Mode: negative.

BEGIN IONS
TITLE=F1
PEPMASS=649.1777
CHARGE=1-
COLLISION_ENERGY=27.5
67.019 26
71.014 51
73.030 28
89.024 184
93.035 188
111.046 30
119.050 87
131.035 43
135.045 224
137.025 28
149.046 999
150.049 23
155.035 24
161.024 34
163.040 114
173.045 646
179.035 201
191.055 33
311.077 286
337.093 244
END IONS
Ion formula C30H33O16-; adduct and structure open. Confidence 0.99.
Fragment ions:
  71.014: C3H3O2-
  89.024: C3H5O3-
  93.035: C6H5O-
  119.050: C8H7O-
  131.035: C5H7O4-
  135.045: C8H7O2-
  149.046: C5H9O5-
  163.040: C9H7O3-
  173.045: C7H9O5-
  179.035: C9H7O4-
  311.077: C14H15O8-
  337.093: C16H17O8-

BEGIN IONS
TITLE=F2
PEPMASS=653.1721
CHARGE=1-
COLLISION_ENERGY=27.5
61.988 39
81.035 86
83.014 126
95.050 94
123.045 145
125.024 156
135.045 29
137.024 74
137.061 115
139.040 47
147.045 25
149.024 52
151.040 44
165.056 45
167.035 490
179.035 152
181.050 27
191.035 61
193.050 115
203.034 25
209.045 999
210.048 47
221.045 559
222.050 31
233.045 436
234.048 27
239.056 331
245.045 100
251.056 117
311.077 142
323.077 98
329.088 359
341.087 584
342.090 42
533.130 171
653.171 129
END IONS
Ion C29H33O17-, likely [M-H]- of C29H34O17; structure open. Confidence 0.99.
Fragment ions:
  81.035: C5H5O-
  83.014: C4H3O2-
  95.050: C6H7O-
  123.045: C7H7O2-
  125.024: C6H5O3-
  137.024: C7H5O3-
  137.061: C8H9O2-
  139.040: C7H7O3-
  149.024: C8H5O3-
  151.040: C8H7O3-
  165.056: C9H9O3-
  167.035: C8H7O4-
  179.035: C9H7O4-
  191.035: C10H7O4-
  193.050: C10H9O4-
  209.045: C10H9O5-
  221.045: C11H9O5-
  233.045: C12H9O5-
  239.056: C11H11O6-
  245.045: C13H9O5-
  251.056: C12H11O6-
  311.077: C14H15O8-
  329.088: C14H17O9-
  341.087: C15H17O9-
  533.130: C25H25O13-
  653.171: precursor

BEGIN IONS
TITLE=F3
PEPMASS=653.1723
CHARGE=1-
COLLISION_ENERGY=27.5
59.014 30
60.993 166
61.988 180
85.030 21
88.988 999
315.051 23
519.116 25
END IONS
Ion formula C29H33O17-; adduct and structure open. Confidence 0.94.
Fragment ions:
  60.993: CHO3-
  88.988: C2HO4-

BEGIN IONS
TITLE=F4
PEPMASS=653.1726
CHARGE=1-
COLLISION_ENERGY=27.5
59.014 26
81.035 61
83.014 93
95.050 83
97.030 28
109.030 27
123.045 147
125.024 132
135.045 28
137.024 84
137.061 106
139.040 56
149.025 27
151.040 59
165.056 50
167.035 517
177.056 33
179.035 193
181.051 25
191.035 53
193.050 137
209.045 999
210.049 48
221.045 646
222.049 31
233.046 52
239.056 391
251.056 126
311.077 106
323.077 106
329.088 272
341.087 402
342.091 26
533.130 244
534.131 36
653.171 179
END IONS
Ion C29H33O17-, likely [M-H]- of C29H34O17; structure open. Confidence 0.99.
Fragment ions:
  81.035: C5H5O-
  83.014: C4H3O2-
  95.050: C6H7O-
  123.045: C7H7O2-
  125.024: C6H5O3-
  137.024: C7H5O3-
  137.061: C8H9O2-
  139.040: C7H7O3-
  151.040: C8H7O3-
  165.056: C9H9O3-
  167.035: C8H7O4-
  179.035: C9H7O4-
  191.035: C10H7O4-
  193.050: C10H9O4-
  209.045: C10H9O5-
  221.045: C11H9O5-
  233.046: C12H9O5-
  239.056: C11H11O6-
  251.056: C12H11O6-
  311.077: C14H15O8-
  329.088: C14H17O9-
  341.087: C15H17O9-
  533.130: C25H25O13-
  653.171: precursor

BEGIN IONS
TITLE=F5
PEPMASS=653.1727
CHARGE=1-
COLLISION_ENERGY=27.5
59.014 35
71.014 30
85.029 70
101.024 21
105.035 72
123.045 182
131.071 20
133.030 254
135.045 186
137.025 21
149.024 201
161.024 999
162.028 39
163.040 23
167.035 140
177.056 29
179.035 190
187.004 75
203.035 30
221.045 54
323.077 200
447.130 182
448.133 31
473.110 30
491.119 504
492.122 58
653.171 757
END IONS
Ion C29H33O17-, likely [M-H]- of C29H34O17; structure open. Confidence 1.00.
Fragment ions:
  85.029: C4H5O2-
  105.035: C7H5O-
  123.045: C7H7O2-
  133.030: C8H5O2-
  135.045: C8H7O2-
  149.024: C8H5O3-
  161.024: C9H5O3-
  167.035: C8H7O4-
  179.035: C9H7O4-
  221.045: C11H9O5-
  323.077: C15H15O8-
  447.130: C22H23O10-
  491.119: C23H23O12-
  653.171: precursor

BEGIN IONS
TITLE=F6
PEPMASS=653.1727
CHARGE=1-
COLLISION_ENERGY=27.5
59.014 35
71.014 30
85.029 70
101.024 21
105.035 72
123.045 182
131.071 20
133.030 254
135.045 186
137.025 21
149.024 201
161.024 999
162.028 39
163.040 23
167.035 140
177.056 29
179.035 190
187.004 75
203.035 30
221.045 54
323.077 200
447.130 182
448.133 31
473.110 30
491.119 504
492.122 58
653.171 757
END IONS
Ion C29H33O17-, likely [M-H]- of C29H34O17; structure open. Confidence 1.00.
Fragment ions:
  85.029: C4H5O2-
  105.035: C7H5O-
  123.045: C7H7O2-
  133.030: C8H5O2-
  135.045: C8H7O2-
  149.024: C8H5O3-
  161.024: C9H5O3-
  167.035: C8H7O4-
  179.035: C9H7O4-
  221.045: C11H9O5-
  323.077: C15H15O8-
  447.130: C22H23O10-
  491.119: C23H23O12-
  653.171: precursor

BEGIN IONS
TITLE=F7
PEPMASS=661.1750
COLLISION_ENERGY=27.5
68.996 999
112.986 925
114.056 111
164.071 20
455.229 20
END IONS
No annotation.

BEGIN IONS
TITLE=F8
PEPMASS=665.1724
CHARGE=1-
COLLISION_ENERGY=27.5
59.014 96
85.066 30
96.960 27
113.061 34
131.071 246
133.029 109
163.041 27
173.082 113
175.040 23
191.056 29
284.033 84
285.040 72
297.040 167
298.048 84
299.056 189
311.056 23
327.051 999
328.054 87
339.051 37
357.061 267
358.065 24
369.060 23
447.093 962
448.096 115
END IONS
Ion formula C30H33O17-; adduct and structure open. Class: Flavonoids. Confidence 0.97.
Fragment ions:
  59.014: C2H3O2-
  131.071: C6H11O3-
  133.029: C8H5O2-
  173.082: C8H13O4-
  297.040: C16H9O6-
  299.056: C16H11O6-
  327.051: C17H11O7-
  357.061: C18H13O8-
  447.093: C21H19O11-

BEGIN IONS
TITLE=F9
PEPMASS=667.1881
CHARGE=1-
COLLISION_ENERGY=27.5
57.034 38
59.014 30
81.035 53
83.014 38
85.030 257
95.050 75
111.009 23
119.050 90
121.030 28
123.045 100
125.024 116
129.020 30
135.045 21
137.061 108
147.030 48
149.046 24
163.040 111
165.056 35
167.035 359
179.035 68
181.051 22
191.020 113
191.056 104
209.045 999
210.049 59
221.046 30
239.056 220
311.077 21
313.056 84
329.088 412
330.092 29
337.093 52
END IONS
Ion C30H35O17-, likely [M-H]- of C30H36O17; structure open. Confidence 0.92.
Fragment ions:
  81.035: C5H5O-
  85.030: C4H5O2-
  95.050: C6H7O-
  119.050: C8H7O-
  123.045: C7H7O2-
  125.024: C6H5O3-
  137.061: C8H9O2-
  147.030: C5H7O5-
  163.040: C9H7O3-
  167.035: C8H7O4-
  179.035: C9H7O4-
  191.020: C6H7O7-
  191.056: C7H11O6-
  209.045: C10H9O5-
  239.056: C11H11O6-
  329.088: C14H17O9-
  337.093: C16H17O8-

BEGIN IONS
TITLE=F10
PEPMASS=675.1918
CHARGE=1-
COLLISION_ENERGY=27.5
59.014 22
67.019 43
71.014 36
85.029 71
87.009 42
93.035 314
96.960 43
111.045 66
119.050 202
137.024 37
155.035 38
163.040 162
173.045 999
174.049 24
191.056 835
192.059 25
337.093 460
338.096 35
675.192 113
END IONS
Ion formula C32H35O16-; adduct and structure open. Confidence 0.95.
Fragment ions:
  67.019: C4H3O-
  85.029: C4H5O2-
  87.009: C3H3O3-
  93.035: C6H5O-
  111.045: C6H7O2-
  119.050: C8H7O-
  163.040: C9H7O3-
  173.045: C7H9O5-
  191.056: C7H11O6-
  337.093: C16H17O8-
  675.192: precursor

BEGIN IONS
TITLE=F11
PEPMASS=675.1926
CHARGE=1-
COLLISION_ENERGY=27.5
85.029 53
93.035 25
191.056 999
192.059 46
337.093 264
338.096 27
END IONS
Ion formula C32H35O16-; adduct and structure open. Confidence 0.99.
Fragment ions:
  85.029: C4H5O2-
  191.056: C7H11O6-
  337.093: C16H17O8-

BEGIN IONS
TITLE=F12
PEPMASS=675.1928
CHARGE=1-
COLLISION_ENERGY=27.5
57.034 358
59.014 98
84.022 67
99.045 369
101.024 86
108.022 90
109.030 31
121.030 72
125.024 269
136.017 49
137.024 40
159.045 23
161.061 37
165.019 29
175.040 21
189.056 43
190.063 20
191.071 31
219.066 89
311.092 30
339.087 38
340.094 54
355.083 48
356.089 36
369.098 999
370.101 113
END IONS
Ion C32H35O16-, likely [M-H]- of C32H36O16; structure open. Confidence 0.95.
Fragment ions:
  57.034: C3H5O-
  59.014: C2H3O2-
  99.045: C5H7O2-
  101.024: C4H5O3-
  121.030: C7H5O2-
  125.024: C6H5O3-
  137.024: C7H5O3-
  189.056: C11H9O3-
  219.066: C12H11O4-
  355.083: C19H15O7-
  369.098: C20H17O7-

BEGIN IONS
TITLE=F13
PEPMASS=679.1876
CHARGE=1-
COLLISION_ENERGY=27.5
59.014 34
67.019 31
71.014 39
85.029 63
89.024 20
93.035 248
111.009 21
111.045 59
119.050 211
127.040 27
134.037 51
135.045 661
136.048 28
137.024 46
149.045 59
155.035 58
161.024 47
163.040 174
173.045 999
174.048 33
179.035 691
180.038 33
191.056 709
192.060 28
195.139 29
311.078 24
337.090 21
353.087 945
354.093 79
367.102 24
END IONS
Ion C31H35O17-, likely [M-H]- of C31H36O17; structure open. Class: Organooxygen compounds. Confidence 0.99.
Fragment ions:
  85.029: C4H5O2-
  93.035: C6H5O-
  111.045: C6H7O2-
  119.050: C8H7O-
  135.045: C8H7O2-
  137.024: C7H5O3-
  149.045: C5H9O5-
  155.035: C7H7O4-
  161.024: C9H5O3-
  163.040: C9H7O3-
  173.045: C7H9O5-
  179.035: C9H7O4-
  191.056: C7H11O6-

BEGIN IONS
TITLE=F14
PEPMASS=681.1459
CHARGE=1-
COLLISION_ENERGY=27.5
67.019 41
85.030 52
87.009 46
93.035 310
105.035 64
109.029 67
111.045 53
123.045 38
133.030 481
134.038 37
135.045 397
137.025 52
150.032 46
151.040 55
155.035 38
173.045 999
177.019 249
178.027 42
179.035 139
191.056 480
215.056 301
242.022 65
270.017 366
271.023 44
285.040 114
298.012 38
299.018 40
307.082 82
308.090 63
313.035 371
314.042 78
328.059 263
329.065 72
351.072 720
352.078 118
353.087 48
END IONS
Ion C33H29O16-, likely [M-H]- of C33H30O16; structure open. Confidence 0.98.
Fragment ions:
  67.019: C4H3O-
  85.030: C4H5O2-
  87.009: C3H3O3-
  93.035: C6H5O-
  105.035: C7H5O-
  109.029: C6H5O2-
  111.045: C6H7O2-
  133.030: C8H5O2-
  135.045: C8H7O2-
  137.025: C7H5O3-
  151.040: C8H7O3-
  173.045: C7H9O5-
  177.019: C9H5O4-
  179.035: C9H7O4-
  191.056: C7H11O6-
  215.056: C9H11O6-
  313.035: C16H9O7-
  328.059: C17H12O7-•
  351.072: C16H15O9-

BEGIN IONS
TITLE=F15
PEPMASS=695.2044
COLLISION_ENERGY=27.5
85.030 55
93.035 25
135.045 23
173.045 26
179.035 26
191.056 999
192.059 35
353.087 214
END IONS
No annotation.

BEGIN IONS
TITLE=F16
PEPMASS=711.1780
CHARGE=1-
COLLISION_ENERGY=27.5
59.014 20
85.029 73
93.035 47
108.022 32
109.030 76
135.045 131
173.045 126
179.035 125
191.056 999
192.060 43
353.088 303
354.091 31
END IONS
Best ion formula, uncertain: C31H35O19-. Confidence 0.79.
Fragment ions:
  85.029: C4H5O2-
  93.035: C6H5O-
  109.030: C6H5O2-
  135.045: C8H7O2-
  173.045: C7H9O5-
  179.035: C9H7O4-
  191.056: C7H11O6-
  353.088: C16H17O9-

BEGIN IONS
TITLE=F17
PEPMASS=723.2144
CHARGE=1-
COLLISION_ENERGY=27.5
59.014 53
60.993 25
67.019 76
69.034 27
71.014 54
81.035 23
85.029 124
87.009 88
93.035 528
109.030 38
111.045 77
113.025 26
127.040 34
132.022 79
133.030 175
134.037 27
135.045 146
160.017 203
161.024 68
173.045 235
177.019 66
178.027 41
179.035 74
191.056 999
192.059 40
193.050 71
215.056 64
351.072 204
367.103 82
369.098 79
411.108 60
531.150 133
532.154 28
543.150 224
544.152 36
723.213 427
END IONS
Ion C33H39O18-, likely [M-H]- of C33H40O18; structure open. Confidence 0.98.
Fragment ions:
  59.014: C2H3O2-
  67.019: C4H3O-
  71.014: C3H3O2-
  85.029: C4H5O2-
  87.009: C3H3O3-
  93.035: C6H5O-
  111.045: C6H7O2-
  133.030: C8H5O2-
  135.045: C8H7O2-
  161.024: C9H5O3-
  173.045: C7H9O5-
  177.019: C9H5O4-
  179.035: C9H7O4-
  191.056: C7H11O6-
  193.050: C10H9O4-
  215.056: C9H11O6-
  369.098: C20H17O7-
  411.108: C22H19O8-
  723.213: precursor

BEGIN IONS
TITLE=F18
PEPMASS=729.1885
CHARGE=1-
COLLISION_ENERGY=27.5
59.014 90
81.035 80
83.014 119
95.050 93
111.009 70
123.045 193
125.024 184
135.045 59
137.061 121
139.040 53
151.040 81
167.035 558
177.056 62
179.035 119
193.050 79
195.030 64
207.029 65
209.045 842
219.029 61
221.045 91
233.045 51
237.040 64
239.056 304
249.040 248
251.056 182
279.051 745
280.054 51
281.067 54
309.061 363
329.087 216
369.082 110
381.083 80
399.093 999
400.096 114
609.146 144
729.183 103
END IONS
Ion formula C31H37O20-; adduct and structure open. Confidence 0.99.
Fragment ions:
  59.014: C2H3O2-
  81.035: C5H5O-
  83.014: C4H3O2-
  95.050: C6H7O-
  111.009: C5H3O3-
  123.045: C7H7O2-
  125.024: C6H5O3-
  135.045: C8H7O2-
  137.061: C8H9O2-
  139.040: C7H7O3-
  151.040: C8H7O3-
  167.035: C8H7O4-
  177.056: C10H9O3-
  179.035: C9H7O4-
  193.050: C10H9O4-
  195.030: C9H7O5-
  209.045: C10H9O5-
  221.045: C11H9O5-
  233.045: C12H9O5-
  237.040: C11H9O6-
  239.056: C11H11O6-
  249.040: C12H9O6-
  251.056: C12H11O6-
  279.051: C13H11O7-
  281.067: C13H13O7-
  309.061: C14H13O8-
  369.082: C16H17O10-
  381.083: C17H17O10-
  399.093: C17H19O11-
  609.146: C27H29O16-
  729.183: precursor

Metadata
Source given for the study: Zanthoxylum armatum
Instrument: Q Exactive
Title: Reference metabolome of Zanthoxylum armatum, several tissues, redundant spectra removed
